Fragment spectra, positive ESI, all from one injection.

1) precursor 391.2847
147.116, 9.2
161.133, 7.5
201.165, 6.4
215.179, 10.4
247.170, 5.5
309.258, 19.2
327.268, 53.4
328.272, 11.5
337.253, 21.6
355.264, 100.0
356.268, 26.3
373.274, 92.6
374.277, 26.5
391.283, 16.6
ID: Composition C24H39O4+; not identified further. Possibly formed in the source. Observed at 3.7 min.
Annotated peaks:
- 391.283 precursor
- 373.274 C24H37O3+ loss of H2O
- 355.264 C24H35O2+ loss of 2 H2O
- 337.253 C24H33O+ loss of 3 H2O
- 327.268 C23H35O+ loss of CH2O2 + H2O
- 309.258 C23H33+ loss of CH6O4
- 215.179 C16H23+
- 147.116 C11H15+

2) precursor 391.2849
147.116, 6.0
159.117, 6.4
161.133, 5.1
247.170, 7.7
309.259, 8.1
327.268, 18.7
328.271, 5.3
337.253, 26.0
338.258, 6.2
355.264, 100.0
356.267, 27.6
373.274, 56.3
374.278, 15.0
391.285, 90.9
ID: Composition C24H39O4+; not identified further. Possibly formed in the source. Observed at 3.7 min.
Annotated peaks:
- 391.285 precursor
- 373.274 C24H37O3+ loss of H2O
- 355.264 C24H35O2+ loss of 2 H2O
- 337.253 C24H33O+ loss of 3 H2O
- 327.268 C23H35O+ loss of CH2O2 + H2O
- 247.170 C16H23O2+
- 147.116 C11H15+

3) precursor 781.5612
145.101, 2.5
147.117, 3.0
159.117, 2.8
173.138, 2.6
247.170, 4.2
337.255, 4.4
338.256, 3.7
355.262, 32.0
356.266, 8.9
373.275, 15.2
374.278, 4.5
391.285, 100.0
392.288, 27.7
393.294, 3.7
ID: Composition C48H77O8+; not identified further. Class: Steroids and steroid derivatives. Observed at 3.7 min.
Annotated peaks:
- 391.285 C24H39O4+
- 373.275 C24H37O3+
- 355.262 C24H35O2+

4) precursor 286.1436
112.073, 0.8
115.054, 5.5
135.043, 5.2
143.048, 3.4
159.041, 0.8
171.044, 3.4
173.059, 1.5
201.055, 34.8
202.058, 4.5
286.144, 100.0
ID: Neutral formula C17H19NO3 ([M+H]+); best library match Piperine, SMILES O=C(C=CC=Cc1ccc2c(c1)OCO2)N1CCCCC1. No standard was run, so an isomer is possible. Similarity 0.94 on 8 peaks. Observed at 3.8 min.
Annotated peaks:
- 286.144 precursor
- 201.055 C12H9O3+ (*C(=O)C=CC=Cc1ccc2c(c1)OCO2)
- 173.059 C11H9O2+ (*C=CC=Cc1ccc2c(c1)OCO2)
- 171.044 C11H7O2+
- 135.043 C8H7O2+
- 115.054 C9H7+

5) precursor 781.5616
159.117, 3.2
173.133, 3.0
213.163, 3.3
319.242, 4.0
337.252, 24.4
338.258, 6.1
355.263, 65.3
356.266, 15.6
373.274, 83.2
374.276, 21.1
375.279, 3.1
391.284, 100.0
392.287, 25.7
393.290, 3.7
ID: Composition C48H77O8+; not identified further. Observed at 3.8 min.
Annotated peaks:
- 391.284 C24H39O4+
- 373.274 C24H37O3+
- 355.263 C24H35O2+
- 337.252 C24H33O+

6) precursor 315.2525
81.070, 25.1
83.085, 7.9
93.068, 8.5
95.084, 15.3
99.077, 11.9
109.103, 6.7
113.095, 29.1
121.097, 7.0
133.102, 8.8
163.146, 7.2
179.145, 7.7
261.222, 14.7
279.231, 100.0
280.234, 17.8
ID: Composition C18H35O4+; not identified further. Observed at 4.0 min.
Annotated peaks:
- 279.231 C18H31O2+ loss of 2 H2O
- 133.102 C10H13+
- 113.095 C7H13O+
- 95.084 C7H11+
- 83.085 C6H11+
- 81.070 C6H9+

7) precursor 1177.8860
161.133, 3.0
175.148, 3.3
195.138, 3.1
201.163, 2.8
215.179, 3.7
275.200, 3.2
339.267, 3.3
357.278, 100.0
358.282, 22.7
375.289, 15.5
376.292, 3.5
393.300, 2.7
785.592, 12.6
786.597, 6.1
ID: Unknown. Observed at 4.1 min.

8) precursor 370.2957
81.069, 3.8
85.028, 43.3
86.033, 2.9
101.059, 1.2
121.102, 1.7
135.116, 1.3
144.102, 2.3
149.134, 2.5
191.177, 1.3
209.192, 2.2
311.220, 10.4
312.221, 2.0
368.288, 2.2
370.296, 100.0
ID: Level 3: CAR 14:1 | C21H39NO4 | [M+H]+. Double-bond position and branching are not determined. Observed at 4.1 min.
Annotated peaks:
- 370.296 precursor
- 311.220 C18H31O4+ loss of C3H9N
- 144.102 C7H14NO2+
- 85.028 C4H5O2+

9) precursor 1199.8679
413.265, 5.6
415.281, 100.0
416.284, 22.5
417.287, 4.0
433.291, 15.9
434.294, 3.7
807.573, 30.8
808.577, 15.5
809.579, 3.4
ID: No annotation. Observed at 4.2 min.

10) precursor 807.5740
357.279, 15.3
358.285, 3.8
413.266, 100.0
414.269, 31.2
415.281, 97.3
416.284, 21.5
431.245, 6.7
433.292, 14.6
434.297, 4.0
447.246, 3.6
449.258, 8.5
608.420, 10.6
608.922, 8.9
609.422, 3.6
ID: Composition C48H80NaO8+; not identified further. Class: Steroids and steroid derivatives. Observed at 4.2 min.
Annotated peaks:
- 357.279 C24H37O2+

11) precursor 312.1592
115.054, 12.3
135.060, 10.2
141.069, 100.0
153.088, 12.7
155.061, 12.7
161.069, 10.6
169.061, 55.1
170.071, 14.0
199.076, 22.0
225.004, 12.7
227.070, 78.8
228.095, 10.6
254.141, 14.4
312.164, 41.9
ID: Composition C19H22NO3+; not identified further. Observed at 4.3 min.
Annotated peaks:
- 227.070 C14H11O3+ loss of C5H11N
- 141.069 C11H9+
- 115.054 C9H7+

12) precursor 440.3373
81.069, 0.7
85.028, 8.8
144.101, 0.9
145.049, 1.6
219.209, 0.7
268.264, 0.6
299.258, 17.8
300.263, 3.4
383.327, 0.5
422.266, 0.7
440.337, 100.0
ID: Fragments are those of a acylcarnitine. Mass fits CAR 18:2;O, C25H45NO5, as [M+H]+. Observed at 4.3 min.
Annotated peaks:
- 440.337 precursor
- 299.258 C18H35O3+
- 145.049 C6H9O4+
- 144.101 C7H14NO2+
- 85.028 C4H5O2+
- 81.069 C6H9+

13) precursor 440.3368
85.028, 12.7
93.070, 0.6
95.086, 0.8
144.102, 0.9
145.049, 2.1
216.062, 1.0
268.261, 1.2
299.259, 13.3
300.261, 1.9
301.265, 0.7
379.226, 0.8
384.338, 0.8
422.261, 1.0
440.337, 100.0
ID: acylcarnitine; CAR 18:2;O; C25H45NO5; [M+H]+. Only the carbons, unsaturation and extra oxygens of the chain are known. Observed at 4.3 min.
Annotated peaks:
- 440.337 precursor
- 145.049 C6H9O4+
- 144.102 C7H14NO2+
- 95.086 C7H11+
- 93.070 C7H9+
- 85.028 C4H5O2+

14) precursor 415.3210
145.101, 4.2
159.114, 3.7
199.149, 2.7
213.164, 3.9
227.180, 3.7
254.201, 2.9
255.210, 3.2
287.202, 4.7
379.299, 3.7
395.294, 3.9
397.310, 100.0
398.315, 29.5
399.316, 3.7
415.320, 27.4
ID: Neutral formula C27H46O5 ([M+H-2H2O]+); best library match trihydroxycholestanoic acid, SMILES CC(CCCC(C)C1CCC2C3C(O)CC4CC(O)CCC4(C)C3CC(O)C12C)C(=O)O. Observed at 4.3 min.
Annotated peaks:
- 415.320 precursor
- 397.310 C27H41O2+ loss of H2O
- 379.299 C27H39O+ loss of 2 H2O
- 255.210 C19H27+
- 213.164 C16H21+
- 199.149 C15H19+
- 145.101 C11H13+

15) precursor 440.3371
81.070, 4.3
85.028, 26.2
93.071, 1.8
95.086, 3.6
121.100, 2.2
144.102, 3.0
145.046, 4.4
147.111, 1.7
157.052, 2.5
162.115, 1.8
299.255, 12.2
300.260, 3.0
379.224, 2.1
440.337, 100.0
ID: Lipid: CAR 18:2;O (C25H45NO5, [M+H]+). Observed at 4.3 min.
Annotated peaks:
- 440.337 precursor
- 144.102 C7H14NO2+
- 95.086 C7H11+
- 85.028 C4H5O2+
- 81.070 C6H9+

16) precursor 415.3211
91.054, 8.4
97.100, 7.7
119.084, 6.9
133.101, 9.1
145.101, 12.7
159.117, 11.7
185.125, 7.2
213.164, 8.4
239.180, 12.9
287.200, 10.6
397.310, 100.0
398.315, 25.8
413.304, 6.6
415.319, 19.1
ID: Composition C27H43O3+; not identified further. Observed at 4.3 min.
Annotated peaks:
- 415.319 precursor
- 397.310 C27H41O2+ loss of H2O
- 287.200 C19H27O2+
- 213.164 C16H21+
- 159.117 C12H15+
- 145.101 C11H13+
- 133.101 C10H13+
- 119.084 C9H11+
- 97.100 C7H13+
- 91.054 C7H7+

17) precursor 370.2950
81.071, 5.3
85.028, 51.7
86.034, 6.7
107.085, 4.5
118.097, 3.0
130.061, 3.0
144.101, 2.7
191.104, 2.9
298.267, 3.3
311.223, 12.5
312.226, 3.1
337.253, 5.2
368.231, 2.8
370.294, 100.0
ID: Fragments are those of a acylcarnitine. Mass fits CAR 14:1, C21H39NO4, as [M+H]+. Observed at 4.3 min.
Annotated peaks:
- 370.294 precursor
- 144.101 C7H14NO2+
- 107.085 C8H11+
- 85.028 C4H5O2+

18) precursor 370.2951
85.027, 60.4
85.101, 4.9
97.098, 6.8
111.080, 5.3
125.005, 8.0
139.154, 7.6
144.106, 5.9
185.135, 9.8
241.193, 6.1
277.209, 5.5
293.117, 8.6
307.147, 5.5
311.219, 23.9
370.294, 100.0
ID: Composition C21H40NO4+; not identified further. Observed at 4.3 min.
Annotated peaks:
- 370.294 precursor
- 311.219 C18H31O4+ loss of C3H9N
- 111.080 C7H11O+
- 85.101 C6H13+
- 85.027 C4H5O2+

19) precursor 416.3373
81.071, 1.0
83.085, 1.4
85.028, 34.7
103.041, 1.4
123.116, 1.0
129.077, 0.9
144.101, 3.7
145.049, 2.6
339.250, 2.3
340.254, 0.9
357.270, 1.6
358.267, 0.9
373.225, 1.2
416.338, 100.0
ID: Fragments are those of a acylcarnitine. Mass fits CAR 16:0;O, C23H45NO5, as [M+H]+. The places of the oxygens and of any double bond are not determined. Observed at 4.4 min.
Annotated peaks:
- 416.338 precursor
- 339.250 C20H35O4+ loss of C3H11NO
- 145.049 C6H9O4+
- 144.101 C7H14NO2+
- 85.028 C4H5O2+

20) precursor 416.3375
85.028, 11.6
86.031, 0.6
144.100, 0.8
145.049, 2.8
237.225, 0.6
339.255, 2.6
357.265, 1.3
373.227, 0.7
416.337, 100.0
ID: [M+H]+ of CAR 16:0;O, C23H45NO5 (rule-based lipid annotation). Observed at 4.4 min.
Annotated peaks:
- 416.337 precursor
- 145.049 C6H9O4+
- 85.028 C4H5O2+

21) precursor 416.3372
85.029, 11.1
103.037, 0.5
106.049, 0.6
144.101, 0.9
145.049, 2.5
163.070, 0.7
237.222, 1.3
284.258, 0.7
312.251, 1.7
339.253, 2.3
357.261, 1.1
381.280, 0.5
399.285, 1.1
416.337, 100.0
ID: CAR 16:0;O, C23H45NO5, [M+H]+; acylcarnitine by its class-specific fragments. Observed at 4.4 min.
Annotated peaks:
- 416.337 precursor
- 357.261 C20H37O5+ loss of C3H9N
- 339.253 C20H35O4+ loss of C3H11NO
- 312.251 C18H34NO3+
- 284.258 C17H34NO2+
- 145.049 C6H9O4+
- 144.101 C7H14NO2+
- 106.049 C3H8NO3+
- 85.029 C4H5O2+

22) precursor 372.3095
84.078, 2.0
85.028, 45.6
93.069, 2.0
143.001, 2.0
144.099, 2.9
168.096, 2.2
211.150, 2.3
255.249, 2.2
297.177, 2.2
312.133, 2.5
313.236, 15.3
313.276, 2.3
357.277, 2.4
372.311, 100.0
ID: Composition C21H42NO4+; not identified further. Observed at 4.5 min.
Annotated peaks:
- 372.311 precursor
- 313.236 C18H33O4+ loss of C3H9N
- 93.069 C7H9+
- 85.028 C4H5O2+

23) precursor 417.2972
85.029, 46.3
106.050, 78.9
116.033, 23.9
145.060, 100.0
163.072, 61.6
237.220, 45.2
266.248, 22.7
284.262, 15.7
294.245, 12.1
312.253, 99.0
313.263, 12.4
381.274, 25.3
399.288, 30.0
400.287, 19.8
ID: Likely formula C21H40N2O6 ([M+H]+, ion C21H41N2O6+). Class: Carboxylic acids and derivatives. Observed at 4.5 min.
Annotated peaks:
- 381.274 C21H37N2O4+ loss of 2 H2O
- 312.253 C18H34NO3+
- 266.248 C17H32NO+
- 237.220 C16H29O+
- 163.072 C5H11N2O4+
- 145.060 C5H9N2O3+
- 116.033 C4H6NO3+
- 106.050 C3H8NO3+
- 85.029 C4H5O2+
Possible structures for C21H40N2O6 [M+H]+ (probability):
- CCCCCCCCCCCCCC(O)CC(=O)NCC(=O)NC(CO)C(=O)O (in silico), p=20%
- CC(C)CCCCCCCCCCC(O)CC(=O)NCC(=O)NC(CO)C(=O)O (in silico), p=4%
- none of these, p=76%

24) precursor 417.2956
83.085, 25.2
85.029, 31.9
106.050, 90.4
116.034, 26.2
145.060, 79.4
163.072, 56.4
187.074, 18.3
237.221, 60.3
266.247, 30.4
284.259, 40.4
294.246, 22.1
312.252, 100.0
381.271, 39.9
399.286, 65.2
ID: Likely formula C21H40N2O6 ([M+H]+, ion C21H41N2O6+). Observed at 4.5 min.
Annotated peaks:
- 399.286 C21H39N2O5+ loss of H2O
- 312.252 C18H34NO3+
- 266.247 C17H32NO+
- 237.221 C16H29O+
- 187.074 C12H11O2+
- 145.060 C5H9N2O3+
- 116.034 C4H6NO3+
- 106.050 C3H8NO3+
- 85.029 C4H5O2+
- 83.085 C6H11+
Possible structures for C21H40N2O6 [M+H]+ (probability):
- CCCCCCCCCCCCCC(O)CC(=O)NCC(=O)NC(CO)C(=O)O (in silico), p=15%
- CC(C)CCCCCCCCCCC(O)CC(=O)NCC(=O)NC(CO)C(=O)O (in silico), p=6%
- none of these, p=79%

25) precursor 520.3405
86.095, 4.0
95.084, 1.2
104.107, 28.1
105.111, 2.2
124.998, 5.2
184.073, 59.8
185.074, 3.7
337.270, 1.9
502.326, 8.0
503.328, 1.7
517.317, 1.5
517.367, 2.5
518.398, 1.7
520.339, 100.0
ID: LPC 18:2, C26H50NO7P, [M+H]+; lysophosphatidylcholine by its class-specific fragments. The chain is known only by its carbons and double bonds. Observed at 4.5 min.
Annotated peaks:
- 520.339 precursor
- 502.326 C26H49NO6P+ loss of H2O
- 184.073 C5H15NO4P+
- 104.107 C5H14NO+

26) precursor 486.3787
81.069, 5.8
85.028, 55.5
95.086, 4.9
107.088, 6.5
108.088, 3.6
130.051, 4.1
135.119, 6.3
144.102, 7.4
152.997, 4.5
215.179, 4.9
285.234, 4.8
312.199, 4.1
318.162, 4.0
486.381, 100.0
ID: acylcarnitine; CAR 20:1;O2; C27H51NO6; [M+H]+. The places of the oxygens and of any double bond are not determined. Observed at 4.5 min.
Annotated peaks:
- 486.381 precursor
- 215.179 C16H23+
- 144.102 C7H14NO2+
- 95.086 C7H11+
- 85.028 C4H5O2+
- 81.069 C6H9+

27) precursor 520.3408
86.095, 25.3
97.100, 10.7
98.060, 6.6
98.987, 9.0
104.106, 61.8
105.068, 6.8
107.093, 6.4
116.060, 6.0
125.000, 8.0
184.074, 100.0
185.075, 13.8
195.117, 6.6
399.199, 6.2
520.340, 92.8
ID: Lipid: LPC 18:2 (C26H50NO7P, [M+H]+). The chain is known only by its carbons and double bonds. Observed at 4.6 min.
Annotated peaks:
- 520.340 precursor
- 184.074 C5H15NO4P+
- 125.000 C2H6O4P+
- 104.106 C5H14NO+
- 98.060 C5H8NO+
- 86.095 C5H12N+

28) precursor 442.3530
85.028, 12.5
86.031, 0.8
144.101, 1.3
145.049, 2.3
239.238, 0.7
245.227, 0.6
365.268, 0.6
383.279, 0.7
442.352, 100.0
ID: CAR 18:1;O, C25H47NO5, [M+H]+; acylcarnitine by its class-specific fragments. The places of the oxygens and of any double bond are not determined. Observed at 4.6 min.
Annotated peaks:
- 442.352 precursor
- 383.279 C22H39O5+ loss of C3H9N
- 365.268 C22H37O4+ loss of C3H11NO
- 145.049 C6H9O4+
- 144.101 C7H14NO2+
- 85.028 C4H5O2+

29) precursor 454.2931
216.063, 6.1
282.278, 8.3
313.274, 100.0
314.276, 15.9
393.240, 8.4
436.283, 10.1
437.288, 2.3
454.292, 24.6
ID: lysophosphatidylethanolamine; LPE 16:0; C21H44NO7P; [M+H]+. Observed at 4.7 min.
Annotated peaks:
- 454.292 precursor
- 436.283 C21H43NO6P+ loss of H2O
- 393.240 C19H38O6P+ loss of C2H7NO
- 313.274 C19H37O3+
- 282.278 C18H36NO+
- 216.063 C5H15NO6P+

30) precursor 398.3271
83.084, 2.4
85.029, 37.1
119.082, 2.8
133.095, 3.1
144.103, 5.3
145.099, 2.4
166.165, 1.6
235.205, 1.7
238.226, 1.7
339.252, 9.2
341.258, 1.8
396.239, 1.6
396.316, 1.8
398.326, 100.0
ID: Composition C23H44NO4+; not identified further. Observed at 4.7 min.
Annotated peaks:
- 398.326 precursor
- 339.252 C20H35O4+ loss of C3H9N
- 235.205 C16H27O+
- 85.029 C4H5O2+

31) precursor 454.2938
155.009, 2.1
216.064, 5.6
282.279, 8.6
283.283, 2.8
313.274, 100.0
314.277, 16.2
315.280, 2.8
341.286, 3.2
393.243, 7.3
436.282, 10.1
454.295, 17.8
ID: lysophosphatidylethanolamine; LPE 16:0; C21H44NO7P; [M+H]+. Branching and the place of the chain on the backbone are not determined. Observed at 4.7 min.
Annotated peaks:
- 454.295 precursor
- 436.282 C21H43NO6P+ loss of H2O
- 313.274 C19H37O3+
- 282.279 C18H36NO+

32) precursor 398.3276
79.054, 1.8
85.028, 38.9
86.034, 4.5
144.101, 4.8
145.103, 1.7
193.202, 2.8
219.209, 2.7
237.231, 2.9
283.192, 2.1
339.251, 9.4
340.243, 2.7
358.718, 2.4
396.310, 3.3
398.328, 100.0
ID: Level 3: CAR 16:1 | C23H43NO4 | [M+H]+. Double-bond position and branching are not determined. Observed at 4.7 min.
Annotated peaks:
- 398.328 precursor
- 339.251 C20H35O4+ loss of C3H9N
- 144.101 C7H14NO2+
- 85.028 C4H5O2+
- 79.054 C6H7+

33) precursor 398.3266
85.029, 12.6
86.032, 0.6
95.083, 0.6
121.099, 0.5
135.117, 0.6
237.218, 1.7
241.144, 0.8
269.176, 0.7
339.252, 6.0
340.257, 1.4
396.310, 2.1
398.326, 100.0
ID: Likely formula C23H44NO4 ([M]+, ion C23H44NO4+). Class: Fatty Acyls. Observed at 4.7 min.
Annotated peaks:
- 398.326 precursor
- 339.252 C20H35O4+ loss of C3H9N
- 241.144 C13H21O4+
- 135.117 C10H15+
- 85.029 C4H5O2+

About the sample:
Source: Homo sapiens
Acquired on: maXis
Method: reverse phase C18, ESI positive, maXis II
Extract: methanol-water (1:1)
Material: feces
Clinical group: liver cirrhosis
Project: twin study
